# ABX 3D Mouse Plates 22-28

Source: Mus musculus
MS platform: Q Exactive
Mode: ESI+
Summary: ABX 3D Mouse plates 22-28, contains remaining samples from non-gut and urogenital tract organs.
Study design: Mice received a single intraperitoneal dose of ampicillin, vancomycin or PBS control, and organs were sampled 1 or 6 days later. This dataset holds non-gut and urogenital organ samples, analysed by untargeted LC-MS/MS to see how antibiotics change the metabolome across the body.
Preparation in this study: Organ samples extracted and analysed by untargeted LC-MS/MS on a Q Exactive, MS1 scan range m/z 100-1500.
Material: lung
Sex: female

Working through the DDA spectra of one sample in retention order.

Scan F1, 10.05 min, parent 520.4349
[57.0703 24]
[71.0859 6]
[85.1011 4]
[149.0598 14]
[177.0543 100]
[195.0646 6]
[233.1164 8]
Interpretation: Fragment formulas: 177.0543 C10H9O3+, 57.0703 C4H9+. Likely formula C32H54O4 ([M+NH4]+, ion C32H58NO4+).

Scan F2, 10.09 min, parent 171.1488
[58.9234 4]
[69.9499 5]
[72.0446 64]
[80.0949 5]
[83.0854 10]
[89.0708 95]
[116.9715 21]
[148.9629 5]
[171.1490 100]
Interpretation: Likely formula C9H18N2O ([M+H]+, ion C9H19N2O+).
Structure candidates for C9H18N2O [M+H]+, most likely first: 0.42 3-Cyclohexyl-1,1-dimethylurea, CN(C)C(=O)NC1CCCCC1 | 0.58 other

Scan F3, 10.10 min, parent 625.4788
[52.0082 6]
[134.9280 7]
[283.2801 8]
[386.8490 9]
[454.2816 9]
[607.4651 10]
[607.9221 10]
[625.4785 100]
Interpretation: No confident match or formula.

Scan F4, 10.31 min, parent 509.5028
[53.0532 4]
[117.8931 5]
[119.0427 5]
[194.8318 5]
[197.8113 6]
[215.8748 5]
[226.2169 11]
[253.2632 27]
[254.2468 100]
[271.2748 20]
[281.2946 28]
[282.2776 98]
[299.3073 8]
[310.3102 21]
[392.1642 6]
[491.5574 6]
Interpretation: Main product ions: 281.2946 C18H37N2+, 254.2468 C16H32NO+. Likely formula C32H64N2O2 ([M+H]+, ion C32H65N2O2+). Class: Fatty Acyls.
Structure candidates for C32H64N2O2 [M+H]+, most likely first: 0.50 N-[2-(tetradecanoylamino)ethyl]hexadecanamide, CCCCCCCCCCCCCCCC(=O)NCCNC(=O)CCCCCCCCCCCCC | 0.50 other

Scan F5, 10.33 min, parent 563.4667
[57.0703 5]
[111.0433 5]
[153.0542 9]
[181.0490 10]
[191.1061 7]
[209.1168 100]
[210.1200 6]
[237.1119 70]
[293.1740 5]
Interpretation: The ion is C35H63O5+.

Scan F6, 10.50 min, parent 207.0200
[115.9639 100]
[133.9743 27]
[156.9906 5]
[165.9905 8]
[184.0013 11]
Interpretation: Not annotated.

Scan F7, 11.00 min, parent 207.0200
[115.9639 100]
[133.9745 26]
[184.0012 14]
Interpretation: No confident match or formula.

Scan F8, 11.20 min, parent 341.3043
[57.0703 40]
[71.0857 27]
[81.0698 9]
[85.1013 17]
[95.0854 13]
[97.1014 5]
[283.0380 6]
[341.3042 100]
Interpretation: The ion is C21H41O3+.

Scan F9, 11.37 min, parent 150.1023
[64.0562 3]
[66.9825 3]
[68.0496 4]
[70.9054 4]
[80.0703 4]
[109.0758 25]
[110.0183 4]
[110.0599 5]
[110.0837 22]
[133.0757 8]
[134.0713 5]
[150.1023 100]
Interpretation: Fragment formulas: 134.0713 C7H8N3+, 133.0757 C8H9N2+, 109.0758 C6H9N2+, 68.0496 C4H6N+. The ion is C8H12N3+.

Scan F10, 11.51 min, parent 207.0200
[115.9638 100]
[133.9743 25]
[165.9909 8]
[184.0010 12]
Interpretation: Unknown.

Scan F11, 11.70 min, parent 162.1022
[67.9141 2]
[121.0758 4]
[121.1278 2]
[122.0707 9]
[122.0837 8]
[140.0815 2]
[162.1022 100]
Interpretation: Main product ions: 122.0707 C6H8N3+, 121.0758 C7H9N2+. The ion is C9H12N3+.

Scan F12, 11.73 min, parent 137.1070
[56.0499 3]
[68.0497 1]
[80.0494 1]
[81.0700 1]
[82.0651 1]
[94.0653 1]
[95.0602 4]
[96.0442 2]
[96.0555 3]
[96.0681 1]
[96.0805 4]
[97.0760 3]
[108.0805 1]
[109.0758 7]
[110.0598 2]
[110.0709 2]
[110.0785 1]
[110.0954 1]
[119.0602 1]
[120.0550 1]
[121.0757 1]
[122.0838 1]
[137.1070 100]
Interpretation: Peaks explained: 109.0758 C6H9N2+, 97.0760 C5H9N2+, 96.0805 C6H10N+, 95.0602 C5H7N2+, 68.0497 C4H6N+, 56.0499 C3H6N+. The ion is C8H13N2+.

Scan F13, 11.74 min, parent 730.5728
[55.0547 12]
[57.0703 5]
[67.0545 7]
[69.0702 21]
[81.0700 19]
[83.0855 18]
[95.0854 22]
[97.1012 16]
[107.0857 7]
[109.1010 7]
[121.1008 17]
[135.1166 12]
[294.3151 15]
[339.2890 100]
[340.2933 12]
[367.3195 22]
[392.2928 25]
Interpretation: Peaks explained: 367.3195 C23H43O3+, 339.2890 C21H39O3+, 95.0854 C7H11+, 83.0855 C6H11+, 81.0700 C6H9+, 69.0702 C5H9+. The ion is C41H81NO7P+.

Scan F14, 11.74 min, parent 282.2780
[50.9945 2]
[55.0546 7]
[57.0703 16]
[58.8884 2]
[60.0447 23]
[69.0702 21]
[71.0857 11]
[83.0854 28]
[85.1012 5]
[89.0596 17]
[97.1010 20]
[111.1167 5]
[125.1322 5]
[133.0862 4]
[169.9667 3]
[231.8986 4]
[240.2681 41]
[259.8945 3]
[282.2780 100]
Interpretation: Fragments: 240.2681 C16H34N+, 97.1010 C7H13+, 83.0854 C6H11+, 69.0702 C5H9+, 60.0447 C2H6NO+, 57.0703 C4H9+. The ion is C18H36NO+.
Structure candidates, most likely first: 0.44 N-[(E)-hexadec-2-enyl]acetamide, CCCCCCCCCCCCCC=CCNC(C)=O as [M+H]+ | 0.08 N-[(2S,3R)-3-hydroxyhexadecan-2-yl]acetamide, CCCCCCCCCCCCCC(O)C(C)NC(C)=O as [M+H-H2O]+ | 0.48 other

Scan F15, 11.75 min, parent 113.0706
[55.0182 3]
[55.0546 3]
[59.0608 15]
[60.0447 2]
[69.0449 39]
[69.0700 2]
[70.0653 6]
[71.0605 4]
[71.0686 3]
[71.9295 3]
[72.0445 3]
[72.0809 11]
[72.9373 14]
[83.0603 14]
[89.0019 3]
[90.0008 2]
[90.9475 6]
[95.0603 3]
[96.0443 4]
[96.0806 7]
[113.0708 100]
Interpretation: Likely formula C5H8N2O ([M+H]+, ion C5H9N2O+).
Structure candidates for C5H8N2O [M+H]+, most likely first: 0.18 OCCn1ccnc1 | 0.82 other

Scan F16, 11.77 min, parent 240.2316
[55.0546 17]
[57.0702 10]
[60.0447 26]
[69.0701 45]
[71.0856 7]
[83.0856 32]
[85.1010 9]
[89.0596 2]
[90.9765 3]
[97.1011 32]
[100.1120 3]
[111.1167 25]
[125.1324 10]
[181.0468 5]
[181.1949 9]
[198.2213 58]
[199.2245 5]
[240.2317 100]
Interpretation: Peaks explained: 198.2213 C13H28N+, 111.1167 C8H15+, 97.1011 C7H13+, 83.0856 C6H11+, 69.0701 C5H9+, 60.0447 C2H6NO+. The ion is C15H30NO+.

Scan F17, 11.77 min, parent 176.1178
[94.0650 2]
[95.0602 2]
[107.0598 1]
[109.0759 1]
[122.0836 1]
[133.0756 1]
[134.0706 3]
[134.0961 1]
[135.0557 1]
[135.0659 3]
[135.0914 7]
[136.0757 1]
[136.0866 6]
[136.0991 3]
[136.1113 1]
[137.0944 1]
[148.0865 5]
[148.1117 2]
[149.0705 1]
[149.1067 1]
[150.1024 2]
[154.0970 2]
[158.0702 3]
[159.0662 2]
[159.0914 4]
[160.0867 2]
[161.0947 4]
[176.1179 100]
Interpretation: Fragments: 159.0914 C10H11N2+, 148.0865 C8H10N3+, 136.0866 C7H10N3+, 135.0914 C8H11N2+. The ion is C10H14N3+.

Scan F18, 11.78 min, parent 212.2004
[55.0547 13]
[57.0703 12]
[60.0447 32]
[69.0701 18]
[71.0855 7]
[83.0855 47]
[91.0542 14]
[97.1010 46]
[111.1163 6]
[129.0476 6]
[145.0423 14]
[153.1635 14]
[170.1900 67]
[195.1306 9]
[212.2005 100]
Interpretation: Peaks explained: 170.1900 C11H24N+, 83.0855 C6H11+. The ion is C13H26NO+.

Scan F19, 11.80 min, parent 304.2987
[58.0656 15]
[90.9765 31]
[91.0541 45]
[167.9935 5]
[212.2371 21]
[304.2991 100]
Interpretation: Assigned ions: 212.2371 C14H30N+, 91.0541 C7H7+, 58.0656 C3H8N+. Benzododecinium, CCCCCCCCCCCC[N+](C)(C)Cc1ccccc1 or a close isomer (C21H38N, [M]+). Class: Benzene and substituted derivatives.
Structure candidates for C21H38N [M]+, most likely first: 0.46 Benzododecinium, CCCCCCCCCCCC[N+](C)(C)Cc1ccccc1 | 0.54 other

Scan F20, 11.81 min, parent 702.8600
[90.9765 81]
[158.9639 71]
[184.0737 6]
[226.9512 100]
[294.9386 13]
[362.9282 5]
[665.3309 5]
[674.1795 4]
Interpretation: Unassigned.

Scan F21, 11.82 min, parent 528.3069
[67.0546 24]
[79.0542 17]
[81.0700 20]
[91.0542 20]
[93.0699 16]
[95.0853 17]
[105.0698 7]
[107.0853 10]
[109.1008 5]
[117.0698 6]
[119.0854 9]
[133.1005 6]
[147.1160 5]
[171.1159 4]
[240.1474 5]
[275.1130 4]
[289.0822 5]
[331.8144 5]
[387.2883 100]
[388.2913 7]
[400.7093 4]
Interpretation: Fragment formulas: 387.2883 C25H39O3+, 67.0546 C5H7+. Level 3: LPE 22:5 | C27H46NO7P | [M+H]+.
